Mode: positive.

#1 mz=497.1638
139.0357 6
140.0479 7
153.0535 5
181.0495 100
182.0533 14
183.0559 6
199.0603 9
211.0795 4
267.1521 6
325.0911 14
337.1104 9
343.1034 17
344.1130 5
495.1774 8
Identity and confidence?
Ion C23H29O12+, likely [M+H]+ of C23H28O12; structure open. Likely class: Tannins. Eluted at 173 s.
Fragment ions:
- 153.0535 C8H9O3+
- 181.0495 C9H9O4+
- 199.0603 C9H11O5+
- 325.0911 C15H17O8+ (loss of C8H12O4)
- 337.1104 C13H21O10+ (loss of C10H8O2)
- 343.1034 C15H19O9+ (loss of C8H10O3)

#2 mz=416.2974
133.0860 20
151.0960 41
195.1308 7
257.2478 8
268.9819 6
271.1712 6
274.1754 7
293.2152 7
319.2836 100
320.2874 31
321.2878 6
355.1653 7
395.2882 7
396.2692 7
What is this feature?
Composition C20H43NNaO6+; not identified further. Another ion of the same compound would help confirm this. Eluted at 379 s.
Fragment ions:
- 133.0860 C6H13O3+
- 151.0960 C6H15O4+
- 257.2478 C16H33O2+ (loss of C4H10NNaO4)
- 319.2836 C18H39O4+ (loss of C2H4NNaO2)

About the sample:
Organism or sample type: Homo sapiens
Instrument: maXis
This injection: material: skin swab
Data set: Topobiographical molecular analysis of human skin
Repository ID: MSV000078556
